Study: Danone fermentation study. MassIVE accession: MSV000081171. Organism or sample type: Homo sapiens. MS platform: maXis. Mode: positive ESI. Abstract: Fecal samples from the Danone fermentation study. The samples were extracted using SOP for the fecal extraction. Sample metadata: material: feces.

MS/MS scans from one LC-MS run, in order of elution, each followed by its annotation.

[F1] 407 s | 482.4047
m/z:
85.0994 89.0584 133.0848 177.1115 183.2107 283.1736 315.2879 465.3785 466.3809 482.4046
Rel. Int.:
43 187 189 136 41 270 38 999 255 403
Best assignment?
Ion C25H56NO7+, likely [M+NH4]+ of C25H52O7; structure open. Likely class: Organooxygen compounds.
Fragment ions: 482.4046 C25H56NO7+ precursor; 465.3785 C25H53O7+ (loss of NH3); 283.1736 C12H27O7+ (loss of C13H29N); 183.2107 C13H27+
Possible structures for C25H52O7 [M+NH4]+ (probability): 33% CCCCCCCCCCCCCOCCOCCOCCOCCOCCOCCO; 15% CC(C)CCCCCCCCCCOCCOCCOCCOCCOCCOCCO; 52% not listed

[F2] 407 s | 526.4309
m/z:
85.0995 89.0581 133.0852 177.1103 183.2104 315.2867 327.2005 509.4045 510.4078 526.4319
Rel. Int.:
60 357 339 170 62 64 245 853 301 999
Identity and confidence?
Ion C27H60NO8+, likely [M+NH4]+ of C27H56O8; structure open. Likely class: Organooxygen compounds.
Fragment ions: 526.4319 C27H60NO8+ precursor; 509.4045 C27H57O8+ (loss of NH3); 327.2005 C14H31O8+ (loss of C13H29N); 183.2104 C13H27+
Possible structures for C27H56O8 [M+NH4]+ (probability): 23% CCCCCCCCCCCCCOCCOCCOCCOCCOCCOCCOCCO; 16% CC(C)CCCCCCCCCCOCCOCCOCCOCCOCCOCCOCCO; 61% not listed

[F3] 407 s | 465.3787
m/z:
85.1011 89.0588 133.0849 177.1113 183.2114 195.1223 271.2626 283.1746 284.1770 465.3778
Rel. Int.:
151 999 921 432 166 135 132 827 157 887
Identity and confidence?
Ion C25H53O7+, likely [M+H]+ of C25H52O7; structure open.
Fragment ions: 465.3778 C25H53O7+ precursor; 283.1746 C12H27O7+ (loss of C13H26); 271.2626 C17H35O2+ (loss of C8H18O5); 195.1223 C8H19O5+; 85.1011 C6H13+
Possible structures for C25H52O7 [M+H]+ (probability): 34% CCCCCCCCCCCCCOCCOCCOCCOCCOCCOCCO; 13% CC(C)CCCCCCCCCCOCCOCCOCCOCCOCCOCCO; 53% not listed

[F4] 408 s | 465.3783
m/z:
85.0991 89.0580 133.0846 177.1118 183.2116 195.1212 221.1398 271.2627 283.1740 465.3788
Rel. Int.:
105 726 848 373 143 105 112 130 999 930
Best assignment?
Ion C25H53O7+, likely [M+H]+ of C25H52O7; structure open.
Fragment ions: 465.3788 C25H53O7+ precursor; 283.1740 C12H27O7+ (loss of C13H26); 271.2627 C17H35O2+ (loss of C8H18O5); 195.1212 C8H19O5+
Possible structures for C25H52O7 [M+H]+ (probability): 34% CCCCCCCCCCCCCOCCOCCOCCOCCOCCOCCO; 13% CC(C)CCCCCCCCCCOCCOCCOCCOCCOCCOCCO; 53% not listed

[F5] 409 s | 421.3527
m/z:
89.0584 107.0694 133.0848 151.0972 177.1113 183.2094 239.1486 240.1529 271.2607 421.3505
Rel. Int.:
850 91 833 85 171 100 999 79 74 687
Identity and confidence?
Ion C23H49O6+, likely [M+H]+ of C23H48O6; structure open. Likely class: Organooxygen compounds.
Fragment ions: 421.3505 C23H49O6+ precursor; 271.2607 C17H35O2+ (loss of C6H14O4); 239.1486 C10H23O6+ (loss of C13H26); 183.2094 C13H27+; 107.0694 C4H11O3+
Possible structures for C23H48O6 [M+H]+ (probability): 46% 2-[2-[2-[2-(2-tridecoxyethoxy)ethoxy]ethoxy]ethoxy]ethanol, CCCCCCCCCCCCCOCCOCCOCCOCCOCCO; 4% CC(C)CC(C)CC(C)CC(C)COCCOCCOCCOCCOCCO; 3% CC(C)CC(C)CCCC(C)CCOCCOCCOCCOCCOCCO; 47% not listed

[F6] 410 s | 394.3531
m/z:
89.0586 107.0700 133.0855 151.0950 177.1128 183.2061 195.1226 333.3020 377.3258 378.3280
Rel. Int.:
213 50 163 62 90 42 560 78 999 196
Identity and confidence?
Ion C21H48NO5+, likely [M+NH4]+ of C21H44O5; structure open.
Fragment ions: 377.3258 C21H45O5+ (loss of NH3); 195.1226 C8H19O5+ (loss of C13H29N); 151.0950 C6H15O4+; 107.0700 C4H11O3+
Possible structures for C21H44O5 [M+NH4]+ (probability): 25% 2-[2-[2-(2-tridecoxyethoxy)ethoxy]ethoxy]ethanol, CCCCCCCCCCCCCOCCOCCOCCOCCO; 3% 2-[2-[2-[2-(11-methyldodecoxy)ethoxy]ethoxy]ethoxy]ethanol, CC(C)CCCCCCCCCCOCCOCCOCCOCCO; 72% not listed

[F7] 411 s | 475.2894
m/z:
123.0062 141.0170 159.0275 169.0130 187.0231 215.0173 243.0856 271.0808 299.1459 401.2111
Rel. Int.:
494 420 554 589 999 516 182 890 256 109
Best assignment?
Ion C24H43O9+, likely [M+H]+ of C24H42O9; structure open. Likely class: Carboxylic acids and derivatives.
Fragment ions: 243.0856 C11H15O6+; 215.0173 C8H7O7+; 187.0231 C7H7O6+; 169.0130 C7H5O5+; 159.0275 C6H7O5+; 141.0170 C6H5O4+
Possible structures for C24H42O9 [M+H]+ (probability): 15% CCCCOC(=O)CC(C(=O)OCCCC)C(C(=O)OCCCC)C(O)C(=O)OCCCC (in silico); 85% not listed

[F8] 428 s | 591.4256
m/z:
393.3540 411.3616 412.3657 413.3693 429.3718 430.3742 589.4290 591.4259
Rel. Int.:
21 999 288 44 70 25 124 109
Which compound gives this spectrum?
Ion C35H59O7+, likely [M+H]+ of C35H58O7; structure open.
Fragment ions: 591.4259 C35H59O7+ precursor; 429.3718 C29H49O2+ (loss of C6H10O5); 411.3616 C29H47O+ (loss of C6H12O6)
Possible structures for C35H58O7 [M+H]+ (probability): 47% CCC(CCC(C)C1CCC2C3C(=O)C=C4CC(OC5OC(CO)C(O)C(O)C5O)CCC4(C)C3CCC12C)C(C)C; 53% not listed

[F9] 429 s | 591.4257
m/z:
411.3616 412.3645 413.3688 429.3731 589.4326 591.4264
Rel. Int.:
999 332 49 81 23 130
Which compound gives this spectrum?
Ion C35H59O7+, likely [M+H]+ of C35H58O7; structure open.
Fragment ions: 591.4264 C35H59O7+ precursor; 411.3616 C29H47O+ (loss of C6H12O6)
Possible structures for C35H58O7 [M+H]+ (probability): 47% CCC(CCC(C)C1CCC2C3C(=O)C=C4CC(OC5OC(CO)C(O)C(O)C5O)CCC4(C)C3CCC12C)C(C)C; 53% not listed

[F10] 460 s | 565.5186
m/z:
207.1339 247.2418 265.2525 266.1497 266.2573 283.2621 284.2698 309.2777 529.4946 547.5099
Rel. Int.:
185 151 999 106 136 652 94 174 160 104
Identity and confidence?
Composition C36H69O4+; not identified further. Likely class: Fatty Acyls.
Fragment ions: 529.4946 C36H65O2+ (loss of 2 H2O); 309.2777 C20H37O2+; 283.2621 C18H35O2+; 265.2525 C18H33O+; 247.2418 C18H31+

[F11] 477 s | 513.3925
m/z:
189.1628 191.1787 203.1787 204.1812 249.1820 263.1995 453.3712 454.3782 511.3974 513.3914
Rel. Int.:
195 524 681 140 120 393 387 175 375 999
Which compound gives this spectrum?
Composition C33H53O4+; not identified further.
Fragment ions: 513.3914 C33H53O4+ precursor; 454.3782 C31H50O2+•; 453.3712 C31H49O2+ (loss of C2H4O2); 263.1995 C17H27O2+; 203.1787 C15H23+; 191.1787 C14H23+; 189.1628 C14H21+

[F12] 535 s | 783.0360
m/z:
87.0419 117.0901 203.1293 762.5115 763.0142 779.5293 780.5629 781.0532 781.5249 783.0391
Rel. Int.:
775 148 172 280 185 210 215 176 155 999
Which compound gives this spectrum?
Unassigned.

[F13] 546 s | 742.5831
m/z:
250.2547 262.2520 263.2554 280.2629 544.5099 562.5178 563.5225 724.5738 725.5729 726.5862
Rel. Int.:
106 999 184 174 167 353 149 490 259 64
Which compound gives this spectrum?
Ion C42H80NO9+, likely [M+H]+ of C42H79NO9; structure open. Likely class: Sphingolipids.
Fragment ions: 562.5178 C36H68NO3+ (loss of C6H12O6); 280.2629 C18H34NO+; 262.2520 C18H32N+

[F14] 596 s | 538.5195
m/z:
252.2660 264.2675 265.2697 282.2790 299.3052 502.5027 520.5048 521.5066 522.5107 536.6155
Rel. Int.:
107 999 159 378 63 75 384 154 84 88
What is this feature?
Head-group and chain ions give ceramide: Cer 18:1;O2/16:0, C34H67NO3, [M+H]+.
Fragment ions: 520.5048 C34H66NO2+ (loss of H2O); 282.2790 C18H36NO+; 264.2675 C18H34N+

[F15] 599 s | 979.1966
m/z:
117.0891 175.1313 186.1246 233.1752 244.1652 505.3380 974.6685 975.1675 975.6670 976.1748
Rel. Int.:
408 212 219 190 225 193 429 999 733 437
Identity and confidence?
Unknown.

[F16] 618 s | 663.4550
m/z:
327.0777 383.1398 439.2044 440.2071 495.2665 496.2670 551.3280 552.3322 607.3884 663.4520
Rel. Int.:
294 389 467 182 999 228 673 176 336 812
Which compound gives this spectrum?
Putatively Tris(2,4-di-tert-butylphenyl)phosphate (C42H63O4P, [M+H]+): CC(C)(C)c1cc(C(C)(C)C)ccc1OP(=O)(Oc1ccc(C(C)(C)C)cc1C(C)(C)C)Oc1ccc(C(C)(C)C)cc1C(C)(C)C.
Fragment ions: 663.4520 C42H64O4P+ precursor; 607.3884 C38H56O4P+ (loss of C4H8); 551.3280 C34H48O4P+ (loss of C8H16); 383.1398 C22H24O4P+

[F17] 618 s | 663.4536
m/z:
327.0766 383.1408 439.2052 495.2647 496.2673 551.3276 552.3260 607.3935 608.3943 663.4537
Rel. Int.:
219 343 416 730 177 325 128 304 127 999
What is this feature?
C42H63O4P, seen as [M+H]+. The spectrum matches Tris(2,4-di-tert-butylphenyl)phosphate, CC(C)(C)c1ccc(OP(=O)(Oc2ccc(C(C)(C)C)cc2C(C)(C)C)Oc2ccc(C(C)(C)C)cc2C(C)(C)C)c(C(C)(C)C)c1 (MSI level 2).
Fragment ions: 663.4537 C42H64O4P+ precursor; 551.3276 C34H48O4P+ (loss of C8H16); 495.2647 C30H40O4P+ (loss of C12H24); 327.0766 C18H16O4P+
